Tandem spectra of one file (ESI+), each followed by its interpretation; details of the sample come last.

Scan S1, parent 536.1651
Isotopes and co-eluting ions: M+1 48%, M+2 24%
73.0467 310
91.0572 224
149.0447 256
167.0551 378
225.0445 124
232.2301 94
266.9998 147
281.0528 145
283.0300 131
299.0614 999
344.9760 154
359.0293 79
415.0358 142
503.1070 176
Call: No confident match or formula. Elutes at 1544 s. Energy setting: 40.

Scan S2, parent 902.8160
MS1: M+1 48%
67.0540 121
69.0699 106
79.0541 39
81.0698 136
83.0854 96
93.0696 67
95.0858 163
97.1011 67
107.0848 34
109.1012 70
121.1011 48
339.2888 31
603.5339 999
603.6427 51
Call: [M+NH4]+ of TG 54:3, C57H104O6 (rule-based lipid annotation). Only the total of carbons and double bonds is known. Elutes at 1544 s. Energy setting: 40.
Peak assignments: 67.0540 C5H7+; 69.0699 C5H9+; 81.0698 C6H9+; 83.0854 C6H11+; 93.0696 C7H9+; 95.0858 C7H11+; 97.1011 C7H13+; 109.1012 C8H13+; 121.1011 C9H13+; 603.5339 C39H71O4+; 603.6427 C42H83O+

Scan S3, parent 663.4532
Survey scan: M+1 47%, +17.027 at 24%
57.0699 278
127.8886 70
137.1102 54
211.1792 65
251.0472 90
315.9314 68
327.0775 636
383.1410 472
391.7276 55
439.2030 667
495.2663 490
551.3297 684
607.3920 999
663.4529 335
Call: Tentative: Tris(2,4-di-tert-butylphenyl)phosphate (C42H63O4P, [M+H]+), CC(C)(C)c1ccc(OP(=O)(Oc2ccc(C(C)(C)C)cc2C(C)(C)C)Oc2ccc(C(C)(C)C)cc2C(C)(C)C)c(C(C)(C)C)c1, or a close isomer. Belongs to Organic acids and derivatives > Organic phosphoric acids and derivatives. Elutes at 1543 s. Energy setting: 40.
Peak assignments: 327.0775 C18H16O4P+; 383.1410 C22H24O4P+; 439.2030 C26H32O4P+; 495.2663 C30H40O4P+; 551.3297 C34H48O4P+; 607.3920 C38H56O4P+ (loss of C4H8); 663.4529 C42H64O4P+ precursor

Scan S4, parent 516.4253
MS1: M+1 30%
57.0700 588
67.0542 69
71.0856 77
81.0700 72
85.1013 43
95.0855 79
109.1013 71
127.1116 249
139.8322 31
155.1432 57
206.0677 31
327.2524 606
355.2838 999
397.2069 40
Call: Ion C29H58NO6+, likely [M+NH4]+ of C29H54O6; structure open. Likely class: Glycerolipids. Elutes at 1546 s. Energy setting: 40.
Peak assignments: 57.0700 C4H9+; 67.0542 C5H7+; 71.0856 C5H11+; 81.0700 C6H9+; 85.1013 C6H13+; 95.0855 C7H11+; 109.1013 C8H13+; 127.1116 C8H15O+; 155.1432 C10H19O+; 327.2524 C19H35O4+; 355.2838 C21H39O4+

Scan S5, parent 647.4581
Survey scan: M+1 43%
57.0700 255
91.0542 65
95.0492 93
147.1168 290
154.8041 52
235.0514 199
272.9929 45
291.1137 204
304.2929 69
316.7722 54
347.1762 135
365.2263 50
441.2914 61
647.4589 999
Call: Ion C42H64O3P+, likely [M+H]+ of C42H63O3P; structure open. Likely class: Benzene and substituted derivatives. Elutes at 1544 s. Energy setting: 40.
Peak assignments: 57.0700 C4H9+; 91.0542 C7H7+; 147.1168 C11H15+; 235.0514 C12H12O3P+; 291.1137 C16H20O3P+; 347.1762 C20H28O3P+; 647.4589 C42H64O3P+ precursor
Possible structures for C42H63O3P [M+H]+ (probability): Irgafos 168, CC(C)(C)c1ccc(OP(Oc2ccc(C(C)(C)C)cc2C(C)(C)C)Oc2ccc(C(C)(C)C)cc2C(C)(C)C)c(C(C)(C)C)c1 (0.30); tris(3,5-ditert-butylphenyl) phosphite, CC(C)(C)c1cc(OP(Oc2cc(C(C)(C)C)cc(C(C)(C)C)c2)Oc2cc(C(C)(C)C)cc(C(C)(C)C)c2)cc(C(C)(C)C)c1 (0.07); something else (0.63)

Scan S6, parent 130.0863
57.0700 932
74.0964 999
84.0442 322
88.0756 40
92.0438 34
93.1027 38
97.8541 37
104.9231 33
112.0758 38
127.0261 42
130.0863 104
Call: Ion C6H12NO2+, likely [M+H]+ of C6H11NO2; structure open. Elutes at 1547 s. Energy setting: 40.
Peak assignments: 57.0700 C4H9+ (loss of C2H3NO2); 74.0964 C4H12N+ (loss of C2O2); 84.0442 C4H6NO+ (loss of C2H6O); 130.0863 C6H12NO2+ precursor
Possible structures for C6H11NO2 [M+H]+ (probability): Pipecolic acid, O=C(O)C1CCCCN1 (0.37); N-(2-methylpropyl)-2-oxoacetamide, CC(C)CNC(=O)C=O (0.04); something else (0.59)

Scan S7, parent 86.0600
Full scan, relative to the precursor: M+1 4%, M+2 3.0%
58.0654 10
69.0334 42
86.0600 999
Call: Composition C4H8NO+; not identified further. Possibly formed in the source. Elutes at 1544 s. Energy setting: 40.
Peak assignments: 58.0654 C3H8N+ (loss of CO); 69.0334 C4H5O+ (loss of NH3); 86.0600 C4H8NO+ precursor

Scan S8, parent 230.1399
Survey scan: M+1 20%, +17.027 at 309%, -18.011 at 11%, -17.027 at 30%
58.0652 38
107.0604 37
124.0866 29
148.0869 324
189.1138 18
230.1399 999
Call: Composition C12H16N5+; not identified further. Elutes at 1546 s. Energy setting: 40.
Peak assignments: 58.0652 C3H8N+; 107.0604 C6H7N2+; 124.0866 C6H10N3+; 148.0869 C8H10N3+ (loss of C4H6N2); 189.1138 C10H13N4+ (loss of C2H3N); 230.1399 C12H16N5+ precursor

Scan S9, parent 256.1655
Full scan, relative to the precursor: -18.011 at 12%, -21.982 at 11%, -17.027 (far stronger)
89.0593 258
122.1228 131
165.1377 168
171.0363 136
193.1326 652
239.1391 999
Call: Ion C12H22N3O3+, likely [M+NH4]+ of C12H18N2O3; structure open. Elutes at 1544 s. Energy setting: 40.
Peak assignments: 165.1377 C10H17N2+ (loss of C2H5NO3); 193.1326 C11H17N2O+ (loss of CH5NO2); 239.1391 C12H19N2O3+ (loss of NH3)

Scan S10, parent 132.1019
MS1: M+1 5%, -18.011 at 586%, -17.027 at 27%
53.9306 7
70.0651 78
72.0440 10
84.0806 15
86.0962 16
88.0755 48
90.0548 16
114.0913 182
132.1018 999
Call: [M+H]+ of C6H13NO2. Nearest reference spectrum 4-(2-Hydroxyethyl)morpholine, OCCN1CCOCC1; the fit is partial, so an isomer is as likely. Elutes at 1546 s. Energy setting: 40.
Peak assignments: 70.0651 C4H8N+ (loss of C2H6O2); 84.0806 C5H10N+ (loss of CH4O2); 86.0962 C5H12N+ (loss of CH2O2); 88.0755 C4H10NO+ (loss of C2H4O); 114.0913 C6H12NO+ (loss of H2O); 132.1018 C6H14NO2+ precursor

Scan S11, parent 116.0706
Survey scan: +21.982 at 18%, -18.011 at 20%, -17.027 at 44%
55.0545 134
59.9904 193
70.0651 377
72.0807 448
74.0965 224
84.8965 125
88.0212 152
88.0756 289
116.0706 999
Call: Composition C5H10NO2+; not identified further. Elutes at 1545 s. Energy setting: 40.
Peak assignments: 55.0545 C4H7+ (loss of CH3NO2); 70.0651 C4H8N+ (loss of CH2O2); 72.0807 C4H10N+ (loss of CO2); 88.0756 C4H10NO+ (loss of CO); 116.0706 C5H10NO2+ precursor
Possible structures for C5H9NO2 [M+H]+ (probability): 4-methyloxazinan-6-one, CC1CNOC(=O)C1 (0.12); 4,4-dimethyl-1,2-oxazolidin-5-one, CC1(C)CNOC1=O (0.04); something else (0.84)

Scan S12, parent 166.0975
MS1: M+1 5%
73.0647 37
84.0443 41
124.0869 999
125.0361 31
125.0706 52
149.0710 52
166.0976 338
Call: Composition C8H12N3O+; not identified further. Elutes at 1546 s. Energy setting: 40.
Peak assignments: 84.0443 C4H6NO+ (loss of C4H6N2); 124.0869 C6H10N3+ (loss of C2H2O); 125.0706 C6H9N2O+ (loss of C2H3N); 149.0710 C8H9N2O+ (loss of NH3); 166.0976 C8H12N3O+ precursor

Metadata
Mass spectrometer: Thermo Q Exactive HF-X Orbitrap
This injection: method: data-dependent MS/MS, positive mode; run type: pooled QC; chromatography: HILIC; SeQuant ZIC- pHILIC (150 x 2.1mm,5um); material: Brain
Study: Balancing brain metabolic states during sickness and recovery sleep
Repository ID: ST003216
